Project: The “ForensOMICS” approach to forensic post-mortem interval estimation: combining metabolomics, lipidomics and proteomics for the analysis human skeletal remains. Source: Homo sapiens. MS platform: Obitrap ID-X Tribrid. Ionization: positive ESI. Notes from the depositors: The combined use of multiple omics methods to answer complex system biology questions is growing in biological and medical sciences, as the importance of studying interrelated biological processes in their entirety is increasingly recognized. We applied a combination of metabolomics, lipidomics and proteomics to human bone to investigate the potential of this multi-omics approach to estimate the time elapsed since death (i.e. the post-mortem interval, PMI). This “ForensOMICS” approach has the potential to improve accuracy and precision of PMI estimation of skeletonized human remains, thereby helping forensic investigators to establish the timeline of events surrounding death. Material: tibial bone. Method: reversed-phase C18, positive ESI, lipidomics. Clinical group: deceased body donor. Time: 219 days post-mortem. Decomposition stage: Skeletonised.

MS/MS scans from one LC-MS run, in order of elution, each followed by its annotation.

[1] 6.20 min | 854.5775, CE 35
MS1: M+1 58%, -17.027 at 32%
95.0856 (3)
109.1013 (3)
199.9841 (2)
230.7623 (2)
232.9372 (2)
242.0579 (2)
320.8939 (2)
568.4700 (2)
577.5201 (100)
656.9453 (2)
PI 34:1, C43H81O13P, [M+NH4]+; phosphatidylinositol by its class-specific fragments.
Peaks:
  577.5201 = C37H69O4+

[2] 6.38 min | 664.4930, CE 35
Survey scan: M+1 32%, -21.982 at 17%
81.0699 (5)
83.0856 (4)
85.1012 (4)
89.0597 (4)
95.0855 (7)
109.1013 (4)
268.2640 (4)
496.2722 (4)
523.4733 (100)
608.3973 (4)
Level 3: PE 30:0 | C35H70NO8P | [M+H]+.
Peaks:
  81.0699 = C6H9+
  83.0856 = C6H11+
  95.0855 = C7H11+
  109.1013 = C8H13+
  268.2640 = C17H34NO+
  523.4733 = C33H63O4+

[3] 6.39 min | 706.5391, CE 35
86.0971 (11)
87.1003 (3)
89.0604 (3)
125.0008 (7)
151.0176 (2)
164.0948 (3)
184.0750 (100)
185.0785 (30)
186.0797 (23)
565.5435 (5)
Ion C38H77NO8P+, likely [M+H]+ of C38H76NO8P; structure open. (p = 0.94).
Peaks:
  86.0971 = C5H12N+
  125.0008 = C2H6O4P+
  184.0750 = C12H10NO+

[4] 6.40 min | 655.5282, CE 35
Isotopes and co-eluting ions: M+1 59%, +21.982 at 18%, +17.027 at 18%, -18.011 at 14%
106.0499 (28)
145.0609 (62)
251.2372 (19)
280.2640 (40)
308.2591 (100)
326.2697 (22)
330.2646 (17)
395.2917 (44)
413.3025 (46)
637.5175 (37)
Ion C37H71N2O7+, likely [M+H]+ of C37H70N2O7; structure open. Likely class: Carboxylic acids and derivatives. (p = 0.96).
Structure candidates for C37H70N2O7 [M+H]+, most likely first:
  CC(C)CCCCCCCCCCCC(=O)OC(CCCCCCCCCCCC(C)C)CC(=O)NCC(=O)NC(CO)C(=O)O (0.45)
  NAGlySer 15:0/17:0, CCCCCCCCCCCCCCC(=O)OC(CCCCCCCC)CCCCCCCC(=O)NCC(=O)NC(CO)C(=O)O (0.07)
  not listed (0.48)
Peaks:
  106.0499 = C3H8NO3+
  145.0609 = C5H9N2O3+
  251.2372 = C17H31O+
  280.2640 = C18H34NO+
  308.2591 = C19H34NO2+
  326.2697 = C19H36NO3+
  330.2646 = C18H36NO4+
  395.2917 = C22H39N2O4+
  413.3025 = C22H41N2O5+
  637.5175 = C37H69N2O6+ loss of H2O

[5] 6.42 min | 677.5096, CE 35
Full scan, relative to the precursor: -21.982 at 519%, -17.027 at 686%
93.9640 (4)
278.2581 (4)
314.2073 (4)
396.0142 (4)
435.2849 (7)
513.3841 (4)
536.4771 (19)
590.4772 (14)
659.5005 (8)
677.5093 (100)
Ion C37H70N2NaO7+, likely [M+Na]+ of C37H70N2O7; structure open. This ion alone may not settle the call. (p = 0.93).
Peaks:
  435.2849 = C22H40N2NaO5+
  677.5093 = C37H70N2NaO7+ (precursor)

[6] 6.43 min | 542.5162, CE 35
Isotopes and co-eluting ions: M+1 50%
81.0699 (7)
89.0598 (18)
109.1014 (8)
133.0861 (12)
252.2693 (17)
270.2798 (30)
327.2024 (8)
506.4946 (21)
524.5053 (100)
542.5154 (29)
Ion C33H68NO4+, likely [M+H]+ of C33H67NO4; structure open. (p = 0.94).
Peaks:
  81.0699 = C6H9+
  109.1014 = C8H13+
  252.2693 = C17H34N+
  270.2798 = C17H36NO+
  506.4946 = C33H64NO2+ loss of 2 H2O
  524.5053 = C33H66NO3+ loss of H2O
  542.5154 = C33H68NO4+ (precursor)

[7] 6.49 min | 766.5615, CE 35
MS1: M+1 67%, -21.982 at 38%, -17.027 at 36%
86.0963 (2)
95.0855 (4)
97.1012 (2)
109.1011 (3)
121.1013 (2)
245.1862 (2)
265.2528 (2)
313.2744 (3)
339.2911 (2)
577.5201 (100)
Fragments are those of a phosphatidylglycerol (or its isomer BMP). Mass fits PG 34:1, C40H77O10P, as [M+NH4]+.
Peaks:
  577.5201 = C37H69O4+

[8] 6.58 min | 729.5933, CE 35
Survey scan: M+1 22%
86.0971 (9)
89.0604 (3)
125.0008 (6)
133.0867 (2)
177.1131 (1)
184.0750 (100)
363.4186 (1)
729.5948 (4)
[M+H]+ of SM 36:2;O2, C41H81N2O6P. (p = 0.99).
Peaks:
  86.0971 = C5H12N+
  125.0008 = C2H6O4P+
  184.0750 = C12H10NO+
  729.5948 = C41H82N2O6P+ (precursor)

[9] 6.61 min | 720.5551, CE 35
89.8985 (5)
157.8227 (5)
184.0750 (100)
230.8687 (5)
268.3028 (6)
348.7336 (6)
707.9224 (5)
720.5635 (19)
Fragments are those of a phosphatidylcholine. Mass fits PC 31:0, C39H78NO8P, as [M+H]+.
Peaks:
  184.0750 = C12H10NO+

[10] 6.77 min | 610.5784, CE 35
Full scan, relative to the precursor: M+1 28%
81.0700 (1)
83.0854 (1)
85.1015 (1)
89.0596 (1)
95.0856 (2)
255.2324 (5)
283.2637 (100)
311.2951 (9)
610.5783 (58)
The ion is C38H76NO4+. (p = 1.00).
Peaks:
  255.2324 = C16H31O2+
  283.2637 = C18H35O2+
  311.2951 = C20H39O2+
  610.5783 = C38H76NO4+ (precursor)

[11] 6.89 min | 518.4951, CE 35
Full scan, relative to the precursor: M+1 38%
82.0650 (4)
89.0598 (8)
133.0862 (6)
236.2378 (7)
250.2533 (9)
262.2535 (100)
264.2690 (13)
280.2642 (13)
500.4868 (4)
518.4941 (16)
Ion C34H64NO2+, likely [M+H-H2O]+ of C34H65NO3; structure open. Likely class: Sphingolipids. (p = 0.96).
Peaks:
  82.0650 = C5H8N+
  236.2378 = C16H30N+
  250.2533 = C17H32N+
  262.2535 = C18H32N+
  264.2690 = C18H34N+
  280.2642 = C18H34NO+
  518.4941 = C34H64NO2+ (precursor)

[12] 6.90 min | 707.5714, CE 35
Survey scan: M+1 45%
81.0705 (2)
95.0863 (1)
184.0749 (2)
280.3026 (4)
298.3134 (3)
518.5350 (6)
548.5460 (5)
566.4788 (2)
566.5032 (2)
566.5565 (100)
Ion C38H80N2O7P+, likely [M+H]+ of C38H79N2O7P; structure open. (p = 0.97)

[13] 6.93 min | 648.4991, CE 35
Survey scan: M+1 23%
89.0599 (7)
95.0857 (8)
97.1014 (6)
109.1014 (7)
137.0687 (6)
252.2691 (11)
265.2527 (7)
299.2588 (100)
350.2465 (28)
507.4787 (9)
Ion C35H71NO7P+, likely [M+H]+ of C35H70NO7P; structure open. (p = 0.97).
Peaks:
  95.0857 = C7H11+
  97.1014 = C7H13+
  109.1014 = C8H13+
  252.2691 = C17H34N+
  265.2527 = C18H33O+
  299.2588 = C18H35O3+
  350.2465 = C17H37NO4P+
  507.4787 = C33H63O3+

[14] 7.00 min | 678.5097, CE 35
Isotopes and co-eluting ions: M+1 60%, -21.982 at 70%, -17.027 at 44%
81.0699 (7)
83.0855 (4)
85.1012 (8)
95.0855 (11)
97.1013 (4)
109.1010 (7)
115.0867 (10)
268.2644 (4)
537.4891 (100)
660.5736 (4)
[M+H]+ of PE 31:0, C36H72NO8P (rule-based lipid annotation).
Peaks:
  81.0699 = C6H9+
  83.0855 = C6H11+
  85.1012 = C6H13+
  95.0855 = C7H11+
  97.1013 = C7H13+
  109.1010 = C8H13+
  537.4891 = C34H65O4+

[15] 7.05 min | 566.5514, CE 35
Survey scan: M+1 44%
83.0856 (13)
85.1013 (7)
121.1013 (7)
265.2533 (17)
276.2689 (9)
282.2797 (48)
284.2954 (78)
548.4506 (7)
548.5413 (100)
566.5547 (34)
Ion C36H72NO3+, likely [M+H]+ of C36H71NO3; structure open. (p = 0.94).
Structure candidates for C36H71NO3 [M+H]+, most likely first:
  N-stearoyl-3-ketodihydrosphingosine, CCCCCCCCCCCCCCCCCC(=O)NC(CO)C(=O)CCCCCCCCCCCCCCC (0.30)
  not listed (0.70)
Peaks:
  83.0856 = C6H11+
  85.1013 = C6H13+
  121.1013 = C9H13+
  265.2533 = C18H33O+
  276.2689 = C19H34N+
  282.2797 = C18H36NO+
  284.2954 = C18H38NO+
  548.5413 = C36H70NO2+ loss of H2O
  566.5547 = C36H72NO3+ (precursor)

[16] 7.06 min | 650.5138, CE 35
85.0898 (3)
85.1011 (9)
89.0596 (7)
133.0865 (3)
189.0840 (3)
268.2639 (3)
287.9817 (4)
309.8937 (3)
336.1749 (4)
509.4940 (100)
The ion is C35H73NO7P+. (p = 0.99).
Peaks:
  85.1011 = C6H13+
  509.4940 = C33H65O3+

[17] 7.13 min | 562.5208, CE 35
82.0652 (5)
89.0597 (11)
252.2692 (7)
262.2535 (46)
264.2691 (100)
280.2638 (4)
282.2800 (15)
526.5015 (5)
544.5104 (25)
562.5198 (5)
Ion C36H68NO3+, likely [M+H]+ of C36H67NO3; structure open. (p = 0.92).
Peaks:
  82.0652 = C5H8N+
  252.2692 = C17H34N+
  262.2535 = C18H32N+
  264.2691 = C18H34N+
  280.2638 = C18H34NO+
  282.2800 = C18H36NO+
  544.5104 = C36H66NO2+ loss of H2O
  562.5198 = C36H68NO3+ (precursor)

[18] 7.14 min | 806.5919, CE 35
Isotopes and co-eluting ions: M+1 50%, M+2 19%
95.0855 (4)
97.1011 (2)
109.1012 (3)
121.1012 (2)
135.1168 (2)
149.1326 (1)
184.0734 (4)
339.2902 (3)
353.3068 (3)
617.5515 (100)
Fragments are those of a phosphatidylglycerol (or its isomer BMP). Mass fits PG 37:2, C43H81O10P, as [M+NH4]+.
Peaks:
  95.0855 = C7H11+
  617.5515 = C40H73O4+

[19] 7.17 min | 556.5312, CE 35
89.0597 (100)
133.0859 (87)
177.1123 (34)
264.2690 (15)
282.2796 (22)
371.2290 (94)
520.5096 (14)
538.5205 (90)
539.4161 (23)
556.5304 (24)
Ion C34H70NO4+, likely [M+H]+ of C34H69NO4; structure open. (p = 0.93).
Peaks:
  264.2690 = C18H34N+
  282.2796 = C18H36NO+
  520.5096 = C34H66NO2+ loss of 2 H2O
  538.5205 = C34H68NO3+ loss of H2O
  556.5304 = C34H70NO4+ (precursor)

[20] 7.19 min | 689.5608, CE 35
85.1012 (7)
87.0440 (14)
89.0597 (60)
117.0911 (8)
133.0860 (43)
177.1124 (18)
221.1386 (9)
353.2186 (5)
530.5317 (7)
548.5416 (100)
Ion C38H78N2O6P+, likely [M+H]+ of C38H77N2O6P; structure open. (p = 0.95).
Peaks:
  85.1012 = C6H13+
  87.0440 = C4H7O2+
  117.0911 = C6H13O2+
  530.5317 = C36H68NO+
  548.5416 = C36H70NO2+

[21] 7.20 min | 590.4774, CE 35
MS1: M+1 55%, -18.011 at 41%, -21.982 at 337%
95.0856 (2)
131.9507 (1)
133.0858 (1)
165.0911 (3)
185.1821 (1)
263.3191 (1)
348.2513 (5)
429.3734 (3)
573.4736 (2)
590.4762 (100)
Ion C34H65NNaO5+, likely [M+Na]+ of C34H65NO5; structure open. This ion alone may not settle the call. (p = 0.93).
Peaks:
  95.0856 = C7H11+
  165.0911 = C10H13O2+
  348.2513 = C19H35NNaO3+
  590.4762 = C34H65NNaO5+ (precursor)

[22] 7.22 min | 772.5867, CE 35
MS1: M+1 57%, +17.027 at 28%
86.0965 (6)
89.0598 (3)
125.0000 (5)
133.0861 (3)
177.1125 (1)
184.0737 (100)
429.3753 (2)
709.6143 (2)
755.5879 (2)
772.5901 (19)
The ion is C43H83NO8P+. Likely class: Glycerophospholipids. (p = 1.00).
Peaks:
  86.0965 = C5H12N+
  125.0000 = C2H6O4P+
  184.0737 = C5H15NO4P+
  772.5901 = C43H83NO8P+ (precursor)

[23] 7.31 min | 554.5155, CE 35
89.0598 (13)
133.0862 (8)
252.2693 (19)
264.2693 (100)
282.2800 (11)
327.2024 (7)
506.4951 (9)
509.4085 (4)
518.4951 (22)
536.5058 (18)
Ion C34H68NO4+, likely [M+H]+ of C34H67NO4; structure open. (p = 0.95).
Peaks:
  252.2693 = C17H34N+
  264.2693 = C18H34N+
  282.2800 = C18H36NO+
  506.4951 = C33H64NO2+ loss of CH4O2
  518.4951 = C34H64NO2+ loss of 2 H2O
  536.5058 = C34H66NO3+ loss of H2O

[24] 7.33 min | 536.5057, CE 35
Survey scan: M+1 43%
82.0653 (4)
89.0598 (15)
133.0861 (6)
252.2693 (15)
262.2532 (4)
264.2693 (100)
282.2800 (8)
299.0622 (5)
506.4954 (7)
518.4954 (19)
ceramide; Cer 18:1;O2/16:1; C34H65NO3; [M+H]+. Co-elutes with 23, which gives this ion as a fragment: possibly formed in the source.
Peaks:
  82.0653 = C5H8N+
  252.2693 = C17H34N+
  262.2532 = C18H32N+
  264.2693 = C18H34N+
  282.2800 = C18H36NO+
  506.4954 = C33H64NO2+ loss of CH2O
  518.4954 = C34H64NO2+ loss of H2O

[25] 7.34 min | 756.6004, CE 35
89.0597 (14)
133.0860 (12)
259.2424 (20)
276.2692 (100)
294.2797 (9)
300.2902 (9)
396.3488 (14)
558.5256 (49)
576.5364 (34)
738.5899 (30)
Ion C43H82NO9+, likely [M+H]+ of C43H81NO9; structure open. (p = 0.99).
Peaks:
  259.2424 = C19H31+
  276.2692 = C19H34N+
  294.2797 = C19H36NO+
  300.2902 = C18H38NO2+
  396.3488 = C24H46NO3+
  558.5256 = C37H68NO2+
  576.5364 = C37H70NO3+
  738.5899 = C43H80NO8+ loss of H2O

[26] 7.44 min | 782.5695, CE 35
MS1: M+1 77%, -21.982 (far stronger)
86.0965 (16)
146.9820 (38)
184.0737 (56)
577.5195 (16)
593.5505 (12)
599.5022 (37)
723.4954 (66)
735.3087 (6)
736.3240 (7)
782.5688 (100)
[M+Na]+ of PC 34:1, C42H82NO8P. (p = 0.92).
Peaks:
  86.0965 = C5H12N+
  146.9820 = C2H5NaO4P+
  577.5195 = C37H69O4+
  723.4954 = C39H73NaO8P+ loss of C3H9N
  782.5688 = C42H82NNaO8P+ (precursor)

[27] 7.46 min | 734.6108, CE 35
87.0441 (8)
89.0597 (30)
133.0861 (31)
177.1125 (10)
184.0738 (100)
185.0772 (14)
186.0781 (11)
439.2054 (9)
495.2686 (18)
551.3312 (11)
Level 3: PC O-33:0 | C41H84NO7P | [M+H]+.
Peaks:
  87.0441 = C4H7O2+
  184.0738 = C5H15NO4P+

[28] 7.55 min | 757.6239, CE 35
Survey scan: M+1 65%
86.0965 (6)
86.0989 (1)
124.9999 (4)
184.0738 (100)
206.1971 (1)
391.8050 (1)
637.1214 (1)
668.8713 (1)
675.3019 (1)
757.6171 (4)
[M+H]+ of SM 38:2;O2, C43H85N2O6P (rule-based lipid annotation). Only the total of carbons and double bonds is known.
Peaks:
  86.0965 = C5H12N+
  124.9999 = C2H6O4P+
  184.0738 = C5H15NO4P+
  757.6171 = C43H86N2O6P+ (precursor)

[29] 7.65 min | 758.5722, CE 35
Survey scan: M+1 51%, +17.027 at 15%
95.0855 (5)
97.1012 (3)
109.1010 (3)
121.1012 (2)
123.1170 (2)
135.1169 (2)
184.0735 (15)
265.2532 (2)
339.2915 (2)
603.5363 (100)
The ion is C42H81NO8P+. (p = 0.99).
Peaks:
  95.0855 = C7H11+
  184.0735 = C5H15NO4P+
  603.5363 = C39H71O4+

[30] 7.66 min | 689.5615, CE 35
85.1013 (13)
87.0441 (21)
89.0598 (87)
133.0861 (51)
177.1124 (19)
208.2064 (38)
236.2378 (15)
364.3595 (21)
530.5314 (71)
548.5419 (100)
Ion C38H78N2O6P+, likely [M+H]+ of C38H77N2O6P; structure open. (p = 0.97).
Peaks:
  85.1013 = C6H13+
  87.0441 = C4H7O2+
  208.2064 = C14H26N+
  236.2378 = C16H30N+
  530.5314 = C36H68NO+
  548.5419 = C36H70NO2+

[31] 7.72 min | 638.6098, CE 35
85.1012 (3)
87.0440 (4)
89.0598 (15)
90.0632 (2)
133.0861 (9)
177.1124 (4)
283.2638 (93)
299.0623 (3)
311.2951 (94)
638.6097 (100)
The ion is C40H80NO4+. (p = 0.95).
Peaks:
  87.0440 = C4H7O2+
  283.2638 = C18H35O2+
  311.2951 = C20H39O2+
  638.6097 = C40H80NO4+ (precursor)

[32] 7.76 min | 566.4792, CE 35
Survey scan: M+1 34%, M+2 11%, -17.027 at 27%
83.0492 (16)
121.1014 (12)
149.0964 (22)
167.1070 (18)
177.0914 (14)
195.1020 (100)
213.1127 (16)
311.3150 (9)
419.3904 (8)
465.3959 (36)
Best ion formula, uncertain: C34H64NO5+. (p = 0.71).
Peaks:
  83.0492 = C5H7O+
  121.1014 = C9H13+
  149.0964 = C10H13O+
  167.1070 = C10H15O2+
  177.0914 = C11H13O2+
  195.1020 = C11H15O3+
  213.1127 = C11H17O4+
  465.3959 = C29H53O4+

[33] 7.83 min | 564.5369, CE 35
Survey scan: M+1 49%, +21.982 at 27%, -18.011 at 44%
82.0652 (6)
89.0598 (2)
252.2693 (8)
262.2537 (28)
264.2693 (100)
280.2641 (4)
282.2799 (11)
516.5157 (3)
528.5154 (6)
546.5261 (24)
ceramide; Cer 18:1;O2/18:1; C36H69NO3; [M+H]+.
Peaks:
  82.0652 = C5H8N+
  252.2693 = C17H34N+
  262.2537 = C18H32N+
  264.2693 = C18H34N+
  282.2799 = C18H36NO+
  528.5154 = C36H66NO+ loss of 2 H2O
  546.5261 = C36H68NO2+ loss of H2O

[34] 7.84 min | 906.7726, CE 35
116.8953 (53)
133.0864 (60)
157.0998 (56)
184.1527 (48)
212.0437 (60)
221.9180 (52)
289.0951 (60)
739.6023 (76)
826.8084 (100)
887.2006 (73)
No annotation.

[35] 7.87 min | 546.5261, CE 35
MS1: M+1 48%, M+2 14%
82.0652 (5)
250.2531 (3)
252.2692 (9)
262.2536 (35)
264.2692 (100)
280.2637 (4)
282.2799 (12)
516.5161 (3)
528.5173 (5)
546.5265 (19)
The ion is C36H68NO2+. (p = 1.00).
Peaks:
  82.0652 = C5H8N+
  252.2692 = C17H34N+
  262.2536 = C18H32N+
  264.2692 = C18H34N+
  282.2799 = C18H36NO+
  546.5265 = C36H68NO2+ (precursor)

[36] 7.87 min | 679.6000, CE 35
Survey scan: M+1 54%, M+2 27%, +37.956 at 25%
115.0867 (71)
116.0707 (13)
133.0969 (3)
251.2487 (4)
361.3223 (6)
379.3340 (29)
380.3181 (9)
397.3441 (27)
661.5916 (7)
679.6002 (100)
Ion C41H79N2O5+, likely [M+H]+ of C41H78N2O5; structure open. (p = 0.95).
Structure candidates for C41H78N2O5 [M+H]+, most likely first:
  CCCCCCCCC=CCCCCCCCC(=O)OC(CCCCCCCCCCCCCCC)CC(=O)NC(CCCN)C(=O)O (in silico) (0.10)
  CCCCCCCCC=CCCCCCCCC(=O)OC(CCCCCCCCC)CCCCCCCC(=O)NC(CCCN)C(=O)O (0.10)
  not listed (0.80)
Peaks:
  115.0867 = C5H11N2O+
  116.0707 = C5H10NO2+
  251.2487 = C16H31N2+
  361.3223 = C23H41N2O+
  397.3441 = C23H45N2O3+
  679.6002 = C41H79N2O5+ (precursor)

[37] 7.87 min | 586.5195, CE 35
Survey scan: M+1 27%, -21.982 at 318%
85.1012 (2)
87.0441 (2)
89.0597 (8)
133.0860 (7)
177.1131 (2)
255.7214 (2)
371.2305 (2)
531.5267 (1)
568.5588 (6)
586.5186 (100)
[M+Na]+ of Cer 36:2;O2, C36H69NO3. This ion alone may not settle the call. (p = 0.93).
Peaks:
  85.1012 = C6H13+
  87.0441 = C4H7O2+
  586.5186 = C36H69NNaO3+ (precursor)

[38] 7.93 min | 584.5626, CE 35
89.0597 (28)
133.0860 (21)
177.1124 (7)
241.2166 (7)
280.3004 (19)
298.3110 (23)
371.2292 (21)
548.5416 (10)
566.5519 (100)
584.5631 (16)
Ion C36H74NO4+, likely [M+H]+ of C36H73NO4; structure open. (p = 0.99).
Peaks:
  241.2166 = C15H29O2+
  280.3004 = C19H38N+
  298.3110 = C19H40NO+
  548.5416 = C36H70NO2+ loss of 2 H2O
  566.5519 = C36H72NO3+ loss of H2O
  584.5631 = C36H74NO4+ (precursor)
